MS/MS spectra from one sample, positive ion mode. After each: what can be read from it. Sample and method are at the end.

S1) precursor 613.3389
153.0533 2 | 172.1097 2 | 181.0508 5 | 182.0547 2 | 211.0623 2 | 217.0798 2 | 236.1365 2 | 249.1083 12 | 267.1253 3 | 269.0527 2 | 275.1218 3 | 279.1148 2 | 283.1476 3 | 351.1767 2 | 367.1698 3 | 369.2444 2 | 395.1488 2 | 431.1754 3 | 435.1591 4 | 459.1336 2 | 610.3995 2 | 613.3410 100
HO-PEG13-OH, OCCOCCOCCOCCOCCOCCOCCOCCOCCOCCOCCOCCOCCO; C26H54O14, [M+Na]+. No standard was run. Another ion of the same compound would help confirm this. Eluted at 172 s.
Peak formulas, by exact mass: m/z 153.0533 C8H9O3+; m/z 283.1476 C22H19+; m/z 369.2444 C17H37O8+; m/z 395.1488 C14H28NaO11+; m/z 431.1754 C16H31O13+; m/z 613.3410 C26H54NaO14+ (precursor)

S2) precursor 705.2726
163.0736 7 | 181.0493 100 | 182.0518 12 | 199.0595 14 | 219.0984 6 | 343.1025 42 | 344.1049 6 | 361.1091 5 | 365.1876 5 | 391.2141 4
Ion C35H45O15+, likely [M+H]+ of C35H44O15; structure open. Class: Lignan glycosides. Eluted at 209 s.
Peak formulas, by exact mass: m/z 163.0736 C10H11O2+; m/z 181.0493 C9H9O4+; m/z 199.0595 C9H11O5+; m/z 343.1025 C15H19O9+; m/z 361.1091 C15H21O10+; m/z 365.1876 C27H25O+
Structure candidates for C35H44O15 [M+H]+, most likely first: COc1cc(CC(CO)C(CO)Cc2ccc(OC3OC(COC(=O)c4cc(OC)c(O)c(OC)c4)C(O)C(O)C3O)c(OC)c2)ccc1O (in silico) 0.16; other 0.84

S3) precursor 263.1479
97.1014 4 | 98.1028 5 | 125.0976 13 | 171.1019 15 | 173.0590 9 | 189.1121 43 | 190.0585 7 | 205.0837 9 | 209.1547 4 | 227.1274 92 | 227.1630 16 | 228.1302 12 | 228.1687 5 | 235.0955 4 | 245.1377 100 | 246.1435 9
Ion C12H23O6+, likely [M+H]+ of C12H22O6; structure open. Class: Hydroxy acids and derivatives. Eluted at 180 s.
Peak formulas, by exact mass: m/z 97.1014 C7H13+; m/z 171.1019 C9H15O3+ loss of C3H8O3; m/z 189.1121 C9H17O4+ loss of C3H6O2; m/z 227.1274 C12H19O4+ loss of 2 H2O; m/z 245.1377 C12H21O5+ loss of H2O

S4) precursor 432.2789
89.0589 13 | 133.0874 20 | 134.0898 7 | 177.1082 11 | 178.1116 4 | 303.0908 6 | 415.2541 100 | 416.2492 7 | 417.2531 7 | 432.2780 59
Ion formula C18H42NO10+; adduct and structure open. Class: Organooxygen compounds. Eluted at 153 s.
Peak formulas, by exact mass: m/z 89.0589 C4H9O2+; m/z 415.2541 C18H39O10+ loss of NH3; m/z 416.2492 C17H38NO10+ loss of CH4; m/z 432.2780 C18H42NO10+ (precursor)

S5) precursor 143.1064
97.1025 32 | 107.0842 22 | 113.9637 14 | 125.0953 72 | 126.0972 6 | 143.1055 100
Ion C8H15O2+, likely [M+H]+ of C8H14O2; structure open. Eluted at 162 s.
Peak formulas, by exact mass: m/z 107.0842 C8H11+ loss of 2 H2O; m/z 125.0953 C8H13O+ loss of H2O; m/z 143.1055 C8H15O2+ (precursor)
Structure candidates for C8H14O2 [M+H]+, most likely first: CCCC1CCCC(=O)O1 0.35; 4,5,6-trimethyloxan-2-one, CC1CC(=O)OC(C)C1C 0.06; gamma-Octanolactone, CCCCC1CCC(=O)O1 0.05; other 0.54

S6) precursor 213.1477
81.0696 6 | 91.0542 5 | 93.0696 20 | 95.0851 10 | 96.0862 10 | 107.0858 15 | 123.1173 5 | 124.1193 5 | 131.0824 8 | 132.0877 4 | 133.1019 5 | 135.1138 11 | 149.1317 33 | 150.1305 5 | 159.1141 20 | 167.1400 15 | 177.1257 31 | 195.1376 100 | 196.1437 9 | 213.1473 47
Level 3: related to the [M+H]+ ion of Loliolide, CC1(C)CC(O)CC2(C)OC(=O)C=C12, with +CH4 (+16.0313 Da). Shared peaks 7, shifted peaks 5. Likely C12H20O3, observed as [M+H]+. The link is tentative. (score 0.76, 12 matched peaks). Eluted at 250 s.
Peak formulas, by exact mass: m/z 81.0696 C6H9+; m/z 91.0542 C7H7+; m/z 93.0696 C7H9+; m/z 95.0851 C7H11+; m/z 107.0858 C8H11+; m/z 123.1173 C9H15+ loss of C3H6O3; m/z 133.1019 C10H13+ loss of C2H8O3; m/z 149.1317 C11H17+ loss of CH2O2 + H2O; m/z 177.1257 C12H17O+ loss of 2 H2O; m/z 195.1376 C12H19O2+ loss of H2O; m/z 213.1473 C12H21O3+ (precursor)

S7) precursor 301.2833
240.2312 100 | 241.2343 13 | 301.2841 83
Ion C17H37N2O2+, likely [M+H]+ of C17H36N2O2; structure open. Eluted at 285 s.
Peak formulas, by exact mass: m/z 240.2312 C15H30NO+ loss of C2H7NO; m/z 301.2841 C17H37N2O2+ (precursor)
Structure candidates for C17H36N2O2 [M+H]+, most likely first: lauramidopropyl dimethylamine oxide, CCCCCCCCCCCC(=O)NCCC[N+](C)(C)[O-] 0.35; N-[3-(2-hydroxyethylamino)propyl]dodecanamide, CCCCCCCCCCCC(=O)NCCCNCCO 0.05; other 0.60

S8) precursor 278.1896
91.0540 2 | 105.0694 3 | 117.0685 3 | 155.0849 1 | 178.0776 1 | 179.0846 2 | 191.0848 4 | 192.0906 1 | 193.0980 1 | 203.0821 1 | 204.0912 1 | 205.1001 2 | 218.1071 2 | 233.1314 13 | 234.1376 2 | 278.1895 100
Level 2: Amitriptyline | C20H23N | [M+H]+ | CN(C)CCC=C1c2ccccc2CCc2ccccc21. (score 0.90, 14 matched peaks). Eluted at 247 s.
Peak formulas, by exact mass: m/z 91.0540 C7H7+ benzyl/tropylium; m/z 105.0694 C8H9+; m/z 117.0685 C9H9+; m/z 155.0849 C12H11+; m/z 179.0846 C14H11+ loss of C6H13N; m/z 191.0848 C15H11+ loss of C5H13N; m/z 205.1001 C16H13+ loss of C4H11N; m/z 233.1314 C18H17+ loss of C2H7N; m/z 278.1895 C20H24N+ (precursor)

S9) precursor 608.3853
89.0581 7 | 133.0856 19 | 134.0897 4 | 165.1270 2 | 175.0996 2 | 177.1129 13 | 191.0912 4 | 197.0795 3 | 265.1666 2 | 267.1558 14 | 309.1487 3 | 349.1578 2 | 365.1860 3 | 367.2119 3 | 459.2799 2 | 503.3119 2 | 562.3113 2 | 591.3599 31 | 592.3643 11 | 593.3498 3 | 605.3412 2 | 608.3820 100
Ion formula C26H58NO14+; adduct and structure open. Class: Organooxygen compounds. Eluted at 177 s.
Peak formulas, by exact mass: m/z 89.0581 C4H9O2+; m/z 133.0856 C6H13O3+; m/z 165.1270 C11H17O+; m/z 191.0912 C8H15O5+; m/z 197.0795 C10H13O4+; m/z 267.1558 C15H23O4+; m/z 309.1487 C20H21O3+; m/z 459.2799 C20H43O11+; m/z 591.3599 C26H55O14+ loss of NH3; m/z 608.3820 C26H58NO14+ (precursor)

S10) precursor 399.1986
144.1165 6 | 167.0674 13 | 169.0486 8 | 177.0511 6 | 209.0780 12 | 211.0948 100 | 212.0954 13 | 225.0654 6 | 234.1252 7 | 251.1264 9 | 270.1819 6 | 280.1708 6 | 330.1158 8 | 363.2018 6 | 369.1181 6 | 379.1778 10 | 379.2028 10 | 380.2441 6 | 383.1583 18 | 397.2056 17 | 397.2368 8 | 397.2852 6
Ion formula C18H32NaO8+; adduct and structure open. Another ion of the same compound would help confirm this. Eluted at 187 s.
Peak formulas, by exact mass: m/z 167.0674 C7H12NaO3+; m/z 169.0486 C8H9O4+; m/z 177.0511 C8H10NaO3+; m/z 209.0780 C9H14NaO4+; m/z 363.2018 C17H31O8+ loss of CHNa

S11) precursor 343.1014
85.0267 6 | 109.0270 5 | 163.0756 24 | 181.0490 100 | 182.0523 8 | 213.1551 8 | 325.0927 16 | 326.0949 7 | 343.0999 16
Ion formula C15H19O9+; adduct and structure open. Eluted at 167 s.
Peak formulas, by exact mass: m/z 85.0267 C4H5O2+; m/z 109.0270 C6H5O2+; m/z 163.0756 C10H11O2+; m/z 181.0490 C9H9O4+; m/z 325.0927 C15H17O8+ loss of H2O; m/z 343.0999 C15H19O9+ (precursor)

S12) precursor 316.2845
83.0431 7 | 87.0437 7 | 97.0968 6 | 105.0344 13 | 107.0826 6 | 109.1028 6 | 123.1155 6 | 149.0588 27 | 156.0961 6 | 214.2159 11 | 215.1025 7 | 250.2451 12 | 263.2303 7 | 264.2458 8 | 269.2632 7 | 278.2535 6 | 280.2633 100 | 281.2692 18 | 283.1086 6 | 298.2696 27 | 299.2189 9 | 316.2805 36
Ion formula C18H38NO3+; adduct and structure open. Eluted at 290 s.
Peak formulas, by exact mass: m/z 87.0437 C4H7O2+; m/z 123.1155 C9H15+; m/z 214.2159 C13H28NO+; m/z 280.2633 C18H34NO+ loss of 2 H2O; m/z 316.2805 C18H38NO3+ (precursor)
Structure candidates for C18H34O3 [M+NH4]+, most likely first: FA 18:1+1O, CCCCCCCCC1OC1CCCCCCCC(=O)O 0.10; other 0.90

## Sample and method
Sample origin: Homo sapiens
Mass spectrometer: maXis
Preparation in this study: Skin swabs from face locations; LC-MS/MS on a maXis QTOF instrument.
Time: day 1, 4 hours after first use
Material: facial skin swab
Treatment: Colgate facial cleanser
Study: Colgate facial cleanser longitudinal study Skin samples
